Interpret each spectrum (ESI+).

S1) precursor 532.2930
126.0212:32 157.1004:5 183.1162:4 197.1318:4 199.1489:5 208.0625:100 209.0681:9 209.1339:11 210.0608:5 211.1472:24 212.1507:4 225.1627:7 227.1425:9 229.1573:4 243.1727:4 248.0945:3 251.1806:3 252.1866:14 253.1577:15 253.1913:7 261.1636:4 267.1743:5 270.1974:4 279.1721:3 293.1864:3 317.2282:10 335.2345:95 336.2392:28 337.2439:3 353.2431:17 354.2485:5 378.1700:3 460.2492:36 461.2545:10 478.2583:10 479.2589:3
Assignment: Ion C26H46NO8S+, likely [M+H]+ of C26H45NO8S; structure open. Likely class: Steroids and steroid derivatives. Confidence 0.99. RT = 3.6 min.
Assigned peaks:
- 126.0212 C2H8NO3S+
- 157.1004 C12H13+
- 208.0625 C7H14NO4S+
- 210.0608 C6H12NO7+
- 211.1472 C16H19+
- 225.1627 C17H21+
- 227.1425 C16H19O+
- 243.1727 C17H23O+
- 253.1577 C18H21O+
- 253.1913 C19H25+
- 335.2345 C24H31O+
- 353.2431 C24H33O2+
- 460.2492 C26H38NO4S+ loss of H8O4
- 478.2583 C26H40NO5S+ loss of 3 H2O

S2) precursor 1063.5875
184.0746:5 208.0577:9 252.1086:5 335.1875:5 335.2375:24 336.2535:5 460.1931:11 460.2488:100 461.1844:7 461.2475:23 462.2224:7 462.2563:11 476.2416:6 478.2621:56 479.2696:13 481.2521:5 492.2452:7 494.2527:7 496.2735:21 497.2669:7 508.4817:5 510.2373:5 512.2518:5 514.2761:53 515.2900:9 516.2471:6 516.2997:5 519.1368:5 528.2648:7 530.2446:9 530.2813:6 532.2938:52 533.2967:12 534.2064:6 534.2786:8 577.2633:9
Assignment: Ion formula C52H91N2O16S2+; adduct and structure open. Likely class: Steroids and steroid derivatives. Confidence 0.94. RT = 3.6 min.
Assigned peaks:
- 184.0746 C12H10NO+
- 508.4817 C36H62N+

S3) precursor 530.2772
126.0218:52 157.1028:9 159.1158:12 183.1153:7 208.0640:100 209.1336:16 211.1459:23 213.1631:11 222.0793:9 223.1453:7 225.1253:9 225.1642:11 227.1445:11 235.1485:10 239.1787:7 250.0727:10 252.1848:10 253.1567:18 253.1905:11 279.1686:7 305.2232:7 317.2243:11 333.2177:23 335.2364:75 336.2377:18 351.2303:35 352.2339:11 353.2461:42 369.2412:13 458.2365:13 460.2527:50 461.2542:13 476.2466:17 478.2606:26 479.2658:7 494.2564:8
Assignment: Ion formula C26H44NO8S+; adduct and structure open. Likely class: Steroids and steroid derivatives. Confidence 0.96. RT = 3.8 min.
Chance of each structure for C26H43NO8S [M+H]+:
- 12% CC(C=CC(=O)NCCS(=O)(=O)O)C1CCC2C3C(O)C(O)C4CC(O)CCC4(C)C3CC(O)C12C
- 3% CC(CCC(=O)NCCS(=O)(=O)O)C1CCC2C3C(OO)C=C4CC(O)CCC4(C)C3CC(O)C12C (in silico)
- 85% other
Assigned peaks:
- 126.0218 C2H8NO3S+
- 157.1028 C9H17S+
- 159.1158 C12H15+
- 183.1153 C14H15+
- 208.0640 C7H14NO4S+
- 211.1459 C16H19+
- 213.1631 C16H21+
- 222.0793 C8H16NO4S+
- 223.1453 C17H19+
- 225.1253 C16H17O+
- 239.1787 C18H23+
- 253.1567 C18H21O+
- 305.2232 C23H29+
- 317.2243 C24H29+
- 333.2177 C24H29O+
- 458.2365 C26H36NO4S+ loss of H8O4
- 476.2466 C26H38NO5S+ loss of 3 H2O
- 494.2564 C26H40NO6S+ loss of 2 H2O

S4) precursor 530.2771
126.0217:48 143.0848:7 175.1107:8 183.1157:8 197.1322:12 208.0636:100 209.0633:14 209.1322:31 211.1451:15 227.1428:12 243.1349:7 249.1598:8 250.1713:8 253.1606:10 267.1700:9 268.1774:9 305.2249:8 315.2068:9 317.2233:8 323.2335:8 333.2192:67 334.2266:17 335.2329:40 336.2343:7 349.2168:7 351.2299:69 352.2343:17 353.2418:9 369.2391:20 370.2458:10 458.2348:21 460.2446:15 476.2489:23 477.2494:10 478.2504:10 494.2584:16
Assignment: Ion C26H44NO8S+, likely [M+H]+ of C26H43NO8S; structure open. Likely class: Steroids and steroid derivatives. Confidence 0.95. RT = 3.9 min.
Chance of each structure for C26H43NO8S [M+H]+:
- 10% CC(C=CC(=O)NCCS(=O)(=O)O)C1CCC2C3C(O)C(O)C4CC(O)CCC4(C)C3CC(O)C12C
- 90% other
Assigned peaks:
- 126.0217 C2H8NO3S+
- 143.0848 C11H11+
- 175.1107 C12H15O+
- 183.1157 C14H15+
- 197.1322 C15H17+
- 208.0636 C7H14NO4S+
- 209.1322 C16H17+
- 211.1451 C16H19+
- 243.1349 C16H19O2+
- 249.1598 C19H21+
- 267.1700 C19H23O+
- 315.2068 C24H27+
- 317.2233 C24H29+
- 323.2335 C23H31O+
- 335.2329 C24H31O+
- 353.2418 C24H33O2+
- 369.2391 C24H33O3+
- 370.2458 C16H36NO8+
- 458.2348 C26H36NO4S+ loss of H8O4
- 476.2489 C26H38NO5S+ loss of 3 H2O
- 494.2584 C26H40NO6S+ loss of 2 H2O

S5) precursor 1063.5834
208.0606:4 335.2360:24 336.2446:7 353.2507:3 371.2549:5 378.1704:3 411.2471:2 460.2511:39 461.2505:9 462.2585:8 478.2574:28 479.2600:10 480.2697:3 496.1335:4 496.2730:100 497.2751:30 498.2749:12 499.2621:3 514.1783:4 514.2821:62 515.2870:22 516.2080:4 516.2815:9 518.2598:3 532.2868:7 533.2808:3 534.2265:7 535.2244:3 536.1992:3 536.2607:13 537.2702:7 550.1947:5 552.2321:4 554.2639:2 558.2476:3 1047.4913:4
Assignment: Ion formula C52H91N2O16S2+; adduct and structure open. Likely class: Steroids and steroid derivatives. Confidence 0.94. RT = 3.9 min

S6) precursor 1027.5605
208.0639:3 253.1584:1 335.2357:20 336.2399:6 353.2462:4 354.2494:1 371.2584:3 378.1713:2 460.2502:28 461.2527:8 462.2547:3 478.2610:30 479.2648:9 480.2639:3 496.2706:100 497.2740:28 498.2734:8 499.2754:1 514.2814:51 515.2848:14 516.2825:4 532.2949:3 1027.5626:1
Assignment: Ion formula C52H87N2O14S2+; adduct and structure open. Likely class: Steroids and steroid derivatives. Confidence 0.99. RT = 3.9 min

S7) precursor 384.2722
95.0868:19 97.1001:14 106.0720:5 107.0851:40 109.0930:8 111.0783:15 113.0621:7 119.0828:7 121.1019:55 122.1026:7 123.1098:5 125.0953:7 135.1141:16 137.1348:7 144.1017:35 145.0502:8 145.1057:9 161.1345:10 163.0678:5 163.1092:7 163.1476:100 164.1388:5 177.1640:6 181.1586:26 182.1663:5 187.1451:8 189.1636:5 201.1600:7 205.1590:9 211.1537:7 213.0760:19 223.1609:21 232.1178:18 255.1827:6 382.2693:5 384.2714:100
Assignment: Ion formula C21H38NO5+; adduct and structure open. Confidence 0.97. RT = 4.8 min.
Assigned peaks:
- 95.0868 C7H11+
- 97.1001 C7H13+
- 107.0851 C8H11+
- 111.0783 C7H11O+
- 121.1019 C9H13+
- 125.0953 C8H13O+
- 144.1017 C7H14NO2+
- 145.0502 C6H9O4+
- 163.1092 C11H15O+
- 163.1476 C12H19+
- 177.1640 C13H21+
- 181.1586 C12H21O+
- 187.1451 C14H19+
- 189.1636 C14H21+
- 205.1590 C14H21O+
- 213.0760 C10H13O5+
- 232.1178 C10H18NO5+

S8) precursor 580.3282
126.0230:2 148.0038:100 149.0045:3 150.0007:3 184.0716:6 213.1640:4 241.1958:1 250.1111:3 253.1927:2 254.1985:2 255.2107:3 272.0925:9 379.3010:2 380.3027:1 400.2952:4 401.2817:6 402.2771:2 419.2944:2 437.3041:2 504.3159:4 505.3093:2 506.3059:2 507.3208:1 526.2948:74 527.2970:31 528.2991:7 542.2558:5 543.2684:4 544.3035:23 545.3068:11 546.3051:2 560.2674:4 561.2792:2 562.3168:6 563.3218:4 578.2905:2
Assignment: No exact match. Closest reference: (((3a,7a,14a)-3,7,14-trihydroxy-24-oxocholan-24-yl)amino)ethanesulfonic acid, CC(CCC(=O)NCCS(=O)(=O)O)C1CCC2(O)C3C(O)CC4CC(O)CCC4(C)C3CCC12C ([M+Na]+ 538.2809), shifted by +42.0470 (+C3H6). Ion C29H51NNaO7S+, neutral C29H51NO7S. Treat the relationship as a lead only. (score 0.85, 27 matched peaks). RT = 4.8 min.
Assigned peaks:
- 126.0230 C2H8NO3S+
- 250.1111 C10H20NO4S+
- 504.3159 C29H46NO4S+ loss of H5NaO3
- 562.3168 C29H49NNaO6S+ loss of H2O

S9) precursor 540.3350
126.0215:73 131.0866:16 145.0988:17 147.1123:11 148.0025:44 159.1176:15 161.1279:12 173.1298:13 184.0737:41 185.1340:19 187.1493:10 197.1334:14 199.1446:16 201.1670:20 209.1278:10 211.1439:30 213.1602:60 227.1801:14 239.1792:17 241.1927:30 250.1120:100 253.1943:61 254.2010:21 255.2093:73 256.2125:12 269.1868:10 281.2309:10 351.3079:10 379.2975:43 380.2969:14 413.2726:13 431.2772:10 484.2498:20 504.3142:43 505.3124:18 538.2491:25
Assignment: Precursor ion composition C29H50NO6S+; no structure assigned. RT = 4.8 min.
Assigned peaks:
- 126.0215 C2H8NO3S+
- 145.0988 C11H13+
- 173.1298 C13H17+
- 184.0737 C12H10NO+
- 185.1340 C11H21S+
- 201.1670 C12H25S+
- 241.1927 C18H25+
- 250.1120 C10H20NO4S+
- 253.1943 C19H25+
- 255.2093 C19H27+
- 269.1868 C19H25O+
- 281.2309 C18H33S+
- 351.3079 C23H43S+
- 413.2726 C23H41O4S+
- 504.3142 C29H46NO4S+ loss of 2 H2O

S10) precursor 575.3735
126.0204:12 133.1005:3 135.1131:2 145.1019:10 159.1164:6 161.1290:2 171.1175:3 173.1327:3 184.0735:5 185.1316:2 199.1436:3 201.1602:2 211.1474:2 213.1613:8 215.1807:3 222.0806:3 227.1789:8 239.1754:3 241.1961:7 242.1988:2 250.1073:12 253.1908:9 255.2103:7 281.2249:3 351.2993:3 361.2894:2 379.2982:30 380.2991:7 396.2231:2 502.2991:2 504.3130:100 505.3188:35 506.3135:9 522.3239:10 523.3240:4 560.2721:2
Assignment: Ion C29H55N2O7S+, likely [M+NH4]+ of C29H51NO7S; structure open. Likely class: Steroids and steroid derivatives. Confidence 0.98. RT = 4.9 min.
Chance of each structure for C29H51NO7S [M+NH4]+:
- 47% CC(CCCC(C)C1CCC2C3C(O)CC4CC(O)CCC4(C)C3CC(O)C12C)C(=O)NCCS(=O)(=O)O
- 53% other
Assigned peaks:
- 126.0204 C2H8NO3S+
- 145.1019 C11H13+
- 159.1164 C12H15+
- 184.0735 C12H10NO+
- 227.1789 C17H23+
- 253.1908 C14H25N2O2+
- 504.3130 C29H46NO4S+ loss of H9NO3
- 506.3135 C25H48NO7S+ loss of C4H7N
- 522.3239 C29H48NO5S+ loss of 2 H2O + NH3

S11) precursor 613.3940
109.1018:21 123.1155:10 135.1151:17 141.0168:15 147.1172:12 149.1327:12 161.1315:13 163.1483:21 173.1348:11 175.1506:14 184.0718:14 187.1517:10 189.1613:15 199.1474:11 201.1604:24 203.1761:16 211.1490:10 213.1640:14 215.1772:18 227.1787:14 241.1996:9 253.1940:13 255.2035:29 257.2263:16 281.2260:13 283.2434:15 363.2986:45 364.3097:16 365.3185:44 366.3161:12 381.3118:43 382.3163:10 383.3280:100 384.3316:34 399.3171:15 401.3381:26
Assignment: Ion C33H57O10+, likely [M+H]+ of C33H56O10; structure open. Likely class: Steroids and steroid derivatives. Confidence 0.92. RT = 5.2 min.
Assigned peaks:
- 109.1018 C8H13+
- 123.1155 C9H15+
- 135.1151 C10H15+
- 141.0168 C6H5O4+
- 147.1172 C11H15+
- 149.1327 C11H17+
- 161.1315 C12H17+
- 163.1483 C12H19+
- 189.1613 C14H21+
- 199.1474 C15H19+
- 203.1761 C15H23+
- 211.1490 C16H19+
- 213.1640 C16H21+
- 215.1772 C16H23+
- 227.1787 C17H23+
- 253.1940 C19H25+
- 257.2263 C19H29+
- 281.2260 C21H29+
- 283.2434 C21H31+
- 383.3280 C27H43O+
- 401.3381 C27H45O2+

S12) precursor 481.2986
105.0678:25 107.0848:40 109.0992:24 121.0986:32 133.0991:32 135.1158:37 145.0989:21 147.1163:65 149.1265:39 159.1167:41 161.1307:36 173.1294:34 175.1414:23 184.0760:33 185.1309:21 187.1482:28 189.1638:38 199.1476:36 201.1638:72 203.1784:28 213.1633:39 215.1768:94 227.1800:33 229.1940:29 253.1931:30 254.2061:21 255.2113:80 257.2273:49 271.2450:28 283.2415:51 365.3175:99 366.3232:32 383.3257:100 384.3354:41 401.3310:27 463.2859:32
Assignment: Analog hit: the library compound | CC(CCCC(C)(O)COS(=O)(=O)O)C1CCC2C3C(O)CC4CC(O)CCC4(C)C3CC(O)C12C | [M+H-2H2O]+ | delta -15.9949 | -O. Ion formula C27H45O5S+. The link is tentative. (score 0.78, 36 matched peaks). RT = 5.3 min.
Assigned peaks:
- 105.0678 C8H9+
- 107.0848 C8H11+
- 109.0992 C8H13+
- 133.0991 C10H13+
- 135.1158 C10H15+
- 145.0989 C11H13+
- 147.1163 C11H15+
- 159.1167 C12H15+
- 161.1307 C12H17+
- 185.1309 C14H17+
- 187.1482 C14H19+
- 189.1638 C14H21+
- 199.1476 C15H19+
- 201.1638 C15H21+
- 213.1633 C16H21+
- 215.1768 C16H23+
- 229.1940 C17H25+
- 253.1931 C19H25+
- 271.2450 C17H35S+
- 383.3257 C27H43O+ loss of H2O4S
- 463.2859 C27H43O4S+ loss of H2O

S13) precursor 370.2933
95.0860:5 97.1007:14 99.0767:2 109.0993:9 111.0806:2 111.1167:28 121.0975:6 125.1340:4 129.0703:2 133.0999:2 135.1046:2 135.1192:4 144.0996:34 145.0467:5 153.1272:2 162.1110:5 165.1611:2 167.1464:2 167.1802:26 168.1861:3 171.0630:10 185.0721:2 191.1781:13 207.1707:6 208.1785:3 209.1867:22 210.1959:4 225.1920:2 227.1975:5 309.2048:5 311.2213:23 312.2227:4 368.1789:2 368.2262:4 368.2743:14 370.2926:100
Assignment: Ion formula C21H40NO4+; adduct and structure open. Likely class: Fatty Acyls. Confidence 1.00. RT = 5.3 min.
Assigned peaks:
- 95.0860 C7H11+
- 97.1007 C7H13+
- 109.0993 C8H13+
- 111.0806 C7H11O+
- 111.1167 C8H15+
- 129.0703 C10H9+
- 133.0999 C10H13+
- 144.0996 C7H14NO2+
- 153.1272 C10H17O+
- 162.1110 C7H16NO3+
- 165.1611 C12H21+
- 167.1802 C12H23+
- 171.0630 C8H11O4+
- 191.1781 C14H23+
- 209.1867 C14H25O+
- 227.1975 C14H27O2+
- 311.2213 C18H31O4+ loss of C3H9N
- 370.2926 precursor

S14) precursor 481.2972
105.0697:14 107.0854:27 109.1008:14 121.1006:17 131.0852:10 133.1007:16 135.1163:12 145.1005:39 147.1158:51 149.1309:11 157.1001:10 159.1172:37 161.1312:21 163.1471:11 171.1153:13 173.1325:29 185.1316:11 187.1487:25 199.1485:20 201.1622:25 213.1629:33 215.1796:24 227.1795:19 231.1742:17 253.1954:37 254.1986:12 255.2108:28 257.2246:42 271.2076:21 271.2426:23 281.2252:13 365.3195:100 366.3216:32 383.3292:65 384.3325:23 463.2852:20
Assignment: Level 3: related to the [M+H-H2O]+ ion of CARP toxin, CC(CCCC(CO)COS(=O)(=O)O)C1CCC2C3C(O)CC4CC(O)CCC4(C)C3CC(O)C12C, with -H2O2 (-34.0055 Da). That gives C27H45O5S+. Treat the relationship as a lead only. RT = 5.4 min.
Assigned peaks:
- 105.0697 C8H9+
- 107.0854 C8H11+
- 109.1008 C8H13+
- 121.1006 C9H13+
- 131.0852 C10H11+
- 133.1007 C10H13+
- 135.1163 C10H15+
- 145.1005 C11H13+
- 147.1158 C11H15+
- 149.1309 C11H17+
- 157.1001 C12H13+
- 159.1172 C12H15+
- 161.1312 C12H17+
- 163.1471 C12H19+
- 171.1153 C13H15+
- 173.1325 C13H17+
- 185.1316 C14H17+
- 201.1622 C15H21+
- 213.1629 C16H21+
- 257.2246 C19H29+
- 365.3195 C24H45S+
- 383.3292 C27H43O+ loss of H2O4S

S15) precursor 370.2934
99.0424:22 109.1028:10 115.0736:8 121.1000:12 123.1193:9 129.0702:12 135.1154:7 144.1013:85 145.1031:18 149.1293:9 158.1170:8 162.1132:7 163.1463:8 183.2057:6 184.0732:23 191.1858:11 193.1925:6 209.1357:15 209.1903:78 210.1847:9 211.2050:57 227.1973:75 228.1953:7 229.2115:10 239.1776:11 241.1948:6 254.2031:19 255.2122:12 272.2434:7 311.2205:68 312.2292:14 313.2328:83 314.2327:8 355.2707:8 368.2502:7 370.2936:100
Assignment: Ion formula C21H40NO4+; adduct and structure open. Likely class: Fatty Acyls. Confidence 0.94. RT = 5.5 min.
Assigned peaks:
- 99.0424 C5H7O2+
- 115.0736 C6H11O2+
- 121.1000 C9H13+
- 129.0702 C10H9+
- 135.1154 C10H15+
- 144.1013 C7H14NO2+
- 158.1170 C8H16NO2+
- 162.1132 C7H16NO3+
- 163.1463 C12H19+
- 193.1925 C14H25+
- 209.1903 C14H25O+
- 210.1847 C13H24NO+
- 211.2050 C14H27O+
- 227.1973 C14H27O2+
- 228.1953 C13H26NO2+
- 239.1776 C18H23+
- 241.1948 C18H25+
- 255.2122 C19H27+
- 311.2205 C18H31O4+ loss of C3H9N
- 313.2328 C18H33O4+ loss of C3H7N
- 314.2327 C17H32NO4+ loss of C4H8
- 370.2936 precursor

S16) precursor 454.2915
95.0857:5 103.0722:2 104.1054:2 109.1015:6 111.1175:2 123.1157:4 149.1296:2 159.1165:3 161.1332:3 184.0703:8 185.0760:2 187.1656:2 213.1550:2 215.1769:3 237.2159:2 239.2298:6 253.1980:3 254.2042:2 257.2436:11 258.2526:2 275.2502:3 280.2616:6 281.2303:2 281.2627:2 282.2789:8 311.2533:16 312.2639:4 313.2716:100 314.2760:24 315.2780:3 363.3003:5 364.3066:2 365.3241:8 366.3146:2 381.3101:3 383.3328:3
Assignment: Ion formula C21H45NO7P+; adduct and structure open. Likely class: Glycerophospholipids. Confidence 1.00. RT = 5.8 min.
Assigned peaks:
- 95.0857 C7H11+
- 109.1015 C8H13+
- 123.1157 C9H15+
- 184.0703 C5H15NO4P+
- 257.2436 C16H33O2+
- 280.2616 C18H34NO+
- 282.2789 C18H36NO+
- 311.2533 C19H35O3+
- 313.2716 C19H37O3+
- 363.3003 C20H44O3P+ loss of CHNO4

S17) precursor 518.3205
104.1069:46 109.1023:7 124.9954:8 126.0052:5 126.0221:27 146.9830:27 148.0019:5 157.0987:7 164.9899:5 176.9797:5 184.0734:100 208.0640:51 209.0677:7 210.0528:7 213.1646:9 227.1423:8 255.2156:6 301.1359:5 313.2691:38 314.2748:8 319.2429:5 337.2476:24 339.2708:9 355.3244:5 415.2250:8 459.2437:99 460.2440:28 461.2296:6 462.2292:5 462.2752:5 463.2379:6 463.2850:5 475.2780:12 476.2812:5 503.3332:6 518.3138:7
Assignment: Ion formula C24H50NNaO7P+; adduct and structure open. Likely class: Glycerophospholipids. Confidence 1.00. RT = 6.6 min.
Assigned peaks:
- 104.1069 C5H14NO+
- 109.1023 C8H13+
- 146.9830 C4H4O4P+
- 213.1646 C16H21+
- 313.2691 C19H37O3+
- 459.2437 C21H41NaO7P+ loss of C3H9N
- 460.2440 C20H40NNaO7P+ loss of C4H10
- 463.2850 C23H44O7P+ loss of CH6NNa
- 475.2780 C22H45NaO7P+ loss of C2H5N
- 518.3138 precursor

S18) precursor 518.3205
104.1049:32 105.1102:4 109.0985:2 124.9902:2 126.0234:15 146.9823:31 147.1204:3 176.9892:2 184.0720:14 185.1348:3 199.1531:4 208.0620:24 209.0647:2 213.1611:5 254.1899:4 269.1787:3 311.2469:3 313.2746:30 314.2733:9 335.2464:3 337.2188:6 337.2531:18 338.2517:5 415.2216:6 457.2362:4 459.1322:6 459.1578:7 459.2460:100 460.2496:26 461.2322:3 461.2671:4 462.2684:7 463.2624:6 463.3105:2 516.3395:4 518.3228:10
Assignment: [M+Na]+ of LPC 16:0, C24H50NO7P. Confidence 0.91. RT = 7.7 min.
Assigned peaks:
- 104.1049 C5H14NO+
- 254.1899 C18H24N+
- 415.2216 C19H37NaO6P+
- 459.2460 C21H41NaO7P+ loss of C3H9N
- 518.3228 precursor

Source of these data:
Source given for the study: animalia
Acquired on: maXis
Preparation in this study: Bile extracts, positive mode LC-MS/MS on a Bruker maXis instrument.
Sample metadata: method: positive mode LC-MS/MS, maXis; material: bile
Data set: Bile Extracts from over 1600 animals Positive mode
